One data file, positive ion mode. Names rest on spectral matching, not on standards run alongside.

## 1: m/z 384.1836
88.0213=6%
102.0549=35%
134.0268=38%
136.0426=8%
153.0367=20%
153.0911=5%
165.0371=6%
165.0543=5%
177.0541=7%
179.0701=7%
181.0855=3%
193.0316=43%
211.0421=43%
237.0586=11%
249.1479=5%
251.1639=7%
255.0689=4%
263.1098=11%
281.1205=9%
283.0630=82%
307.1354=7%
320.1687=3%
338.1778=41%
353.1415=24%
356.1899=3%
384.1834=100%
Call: Tentative composition C19H30NO5S+. RT 7.7 min.
Peak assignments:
  384.1834: precursor
  353.1415: C18H25O5S+
  338.1778: C18H28NO3S+
  307.1354: C17H23O3S+
  283.0630: C13H15O5S+
  281.1205: C15H21O3S+
  263.1098: C15H19O2S+
  255.0689: C12H15O4S+
  251.1639: C15H23O3+
  249.1479: C15H21O3+
  237.0586: C12H13O3S+
  211.0421: C10H11O3S+
  193.0316: C10H9O2S+
  179.0701: C10H11O3+
  177.0541: C10H9O3+
  165.0543: C9H9O3+
  165.0371: C9H9OS+
  153.0911: C9H13O2+
  153.0367: C8H9OS+
  136.0426: C4H10NO2S+
  134.0268: C4H8NO2S+
  102.0549: C4H8NO2+
  88.0213: C3H6NS+

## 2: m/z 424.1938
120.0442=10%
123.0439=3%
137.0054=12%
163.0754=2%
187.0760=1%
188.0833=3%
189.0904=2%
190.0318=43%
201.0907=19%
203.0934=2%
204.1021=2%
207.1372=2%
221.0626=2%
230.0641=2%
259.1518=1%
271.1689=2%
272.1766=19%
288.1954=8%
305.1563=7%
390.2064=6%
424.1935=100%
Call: The ion is best explained as C25H30NO3S+. RT 7.6 min.
Peak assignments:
  424.1935: precursor
  390.2064: C25H28NO3+
  305.1563: C18H25O2S+
  288.1954: C18H26NO2+
  272.1766: C18H24O2+•
  271.1689: C18H23O2+
  230.0641: C13H12NOS+
  221.0626: C12H13O2S+
  207.1372: C13H19O2+
  201.0907: C13H13O2+
  190.0318: C10H8NOS+
  137.0054: C7H5OS+
  123.0439: C7H7O2+
  120.0442: C7H6NO+

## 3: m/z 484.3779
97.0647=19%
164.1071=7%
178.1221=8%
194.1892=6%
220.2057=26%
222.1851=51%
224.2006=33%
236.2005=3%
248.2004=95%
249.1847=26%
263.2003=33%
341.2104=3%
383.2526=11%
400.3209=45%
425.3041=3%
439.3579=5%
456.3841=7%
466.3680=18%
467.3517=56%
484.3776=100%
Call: The ion is C31H50NO3+. Class: Benzopyrans. RT 6.0 min.
Peak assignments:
  484.3776: precursor
  467.3517: C31H47O3+
  466.3680: C31H48NO2+
  456.3841: C30H50NO2+
  439.3579: C30H47O2+
  400.3209: C26H42NO2+
  263.2003: C17H27O2+
  249.1847: C16H25O2+
  248.2004: C16H26NO+
  224.2006: C14H26NO+
  222.1851: C14H24NO+
  220.2057: C15H26N+
  194.1892: C13H24N+
  178.1221: C11H16NO+
  164.1071: C10H14NO+
  97.0647: C6H9O+

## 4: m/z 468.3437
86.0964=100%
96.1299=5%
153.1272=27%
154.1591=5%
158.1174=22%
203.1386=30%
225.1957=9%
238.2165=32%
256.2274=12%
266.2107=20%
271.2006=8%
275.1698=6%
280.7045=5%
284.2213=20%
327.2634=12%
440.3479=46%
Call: Ion C25H46N3O5+, likely [M+H]+ of C25H45N3O5; structure open. Class: Peptidomimetics. RT 7.8 min.
Chance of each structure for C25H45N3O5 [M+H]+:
  CCCCCCCC1CC(=O)NC(CC(C)C)C(=O)NC(CC(C)C)C(=O)NC(C)C(=O)O1 (in silico) (0.08)
  CCCCCCCC1CC(=O)NC(CC(C)C)C(=O)NC(C)C(=O)NC(CC(C)C)C(=O)O1 (in silico) (0.04)
  not listed (0.88)
Peak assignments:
  440.3479: C24H46N3O4+
  327.2634: C18H35N2O3+
  284.2213: C16H30NO3+
  271.2006: C14H27N2O3+
  266.2107: C16H28NO2+
  256.2274: C15H30NO2+
  238.2165: C15H28NO+
  225.1957: C13H25N2O+
  203.1386: C9H19N2O3+
  158.1174: C8H16NO2+
  154.1591: C10H20N+
  153.1272: C10H17O+
  86.0964: C5H12N+

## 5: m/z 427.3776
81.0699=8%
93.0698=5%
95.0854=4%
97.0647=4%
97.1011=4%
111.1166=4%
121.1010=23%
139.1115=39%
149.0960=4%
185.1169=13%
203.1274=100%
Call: Ion C26H51O4+, likely [M+H]+ of C26H50O4; structure open. Class: Fatty Acyls. RT 6.4 min.
Chance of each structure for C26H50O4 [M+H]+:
  bis (2ethylhexyl) sebacate, CCCCC(CC)COC(=O)CCCCCCCCC(=O)OCC(CC)CCCC (0.23)
  Dioctyl sebacate, CCCCCCCCOC(=O)CCCCCCCCC(=O)OCCCCCCCC (0.09)
  10-O-(2-ethylhexyl) 1-O-octyl decanedioate, CCCCCCCCOC(=O)CCCCCCCCC(=O)OCC(CC)CCCC (0.05)
  bis(6-methylheptyl) decanedioate, CC(C)CCCCCOC(=O)CCCCCCCCC(=O)OCCCCCC(C)C (0.04)
  not listed (0.59)
Peak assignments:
  203.1274: C10H19O4+
  185.1169: C10H17O3+
  149.0960: C10H13O+
  139.1115: C9H15O+
  121.1010: C9H13+
  97.1011: C7H13+
  93.0698: C7H9+
  81.0699: C6H9+

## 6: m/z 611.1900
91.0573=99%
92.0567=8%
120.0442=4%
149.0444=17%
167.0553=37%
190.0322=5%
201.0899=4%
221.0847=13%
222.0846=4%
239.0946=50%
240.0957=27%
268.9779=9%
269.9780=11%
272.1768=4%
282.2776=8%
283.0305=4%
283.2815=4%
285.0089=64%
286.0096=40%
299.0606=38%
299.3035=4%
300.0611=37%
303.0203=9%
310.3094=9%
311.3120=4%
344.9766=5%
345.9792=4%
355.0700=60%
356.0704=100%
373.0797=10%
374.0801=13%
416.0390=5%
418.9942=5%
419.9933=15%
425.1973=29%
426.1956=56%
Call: Not annotated. RT 7.3 min.

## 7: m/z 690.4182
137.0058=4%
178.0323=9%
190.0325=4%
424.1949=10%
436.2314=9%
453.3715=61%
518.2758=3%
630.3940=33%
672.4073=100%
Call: No confident match or formula. RT 6.0 min.

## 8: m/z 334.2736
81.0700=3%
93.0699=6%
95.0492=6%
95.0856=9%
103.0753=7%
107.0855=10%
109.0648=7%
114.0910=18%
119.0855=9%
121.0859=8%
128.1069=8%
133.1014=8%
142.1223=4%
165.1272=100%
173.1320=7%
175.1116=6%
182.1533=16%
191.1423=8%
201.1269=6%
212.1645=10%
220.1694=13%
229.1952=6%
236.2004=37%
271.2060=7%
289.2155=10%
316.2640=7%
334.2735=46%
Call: Tentative composition C21H36NO2+. RT 5.9 min.
Peak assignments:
  334.2735: precursor
  316.2640: C21H34NO+
  289.2155: C19H29O2+
  271.2060: C19H27O+
  236.2004: C15H26NO+
  229.1952: C17H25+
  220.1694: C14H22NO+
  212.1645: C12H22NO2+
  191.1423: C13H19O+
  182.1533: C11H20NO+
  175.1116: C12H15O+
  173.1320: C13H17+
  165.1272: C11H17O+
  133.1014: C10H13+
  128.1069: C7H14NO+
  119.0855: C9H11+
  114.0910: C6H12NO+
  109.0648: C7H9O+
  107.0855: C8H11+
  103.0753: C5H11O2+
  95.0856: C7H11+
  95.0492: C6H7O+
  93.0699: C7H9+

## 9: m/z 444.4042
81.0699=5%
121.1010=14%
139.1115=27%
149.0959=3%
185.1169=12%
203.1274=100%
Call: The ion is C26H54NO4+. Class: Fatty Acyls. RT 6.4 min.
Peak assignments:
  203.1274: C10H19O4+
  185.1169: C10H17O3+
  139.1115: C9H15O+
  121.1010: C9H13+
  81.0699: C6H9+

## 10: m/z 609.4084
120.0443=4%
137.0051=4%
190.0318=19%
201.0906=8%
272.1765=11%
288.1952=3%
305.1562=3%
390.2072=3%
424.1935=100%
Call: No confident match or formula. RT 7.4 min.

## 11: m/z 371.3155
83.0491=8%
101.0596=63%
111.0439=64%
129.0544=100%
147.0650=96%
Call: Level 3: C22H42O4 | [M+H]+ | Di(2-ethylhexyl) adipate or isomer | CCCCC(CC)COC(=O)CCCCC(=O)OCC(CC)CCCC. Class: Lipids and lipid-like molecules / Fatty Acyls. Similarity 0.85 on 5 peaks. RT 6.0 min.
Peak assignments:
  147.0650: C6H11O4+
  129.0544: C6H9O3+
  111.0439: C6H7O2+
  101.0596: C5H9O2+
  83.0491: C5H7O+

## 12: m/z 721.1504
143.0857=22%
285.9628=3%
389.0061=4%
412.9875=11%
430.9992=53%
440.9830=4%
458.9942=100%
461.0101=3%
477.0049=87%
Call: Unassigned. RT 6.4 min.

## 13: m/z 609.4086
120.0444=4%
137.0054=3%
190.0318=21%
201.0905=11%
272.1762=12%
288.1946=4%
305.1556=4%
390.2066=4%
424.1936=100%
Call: Unknown. RT 6.9 min.

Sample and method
Source: Pseudomonas
Mass spectrometer: Q Exactive
Fraction: 16
Data set: Fractions Pseudomonas
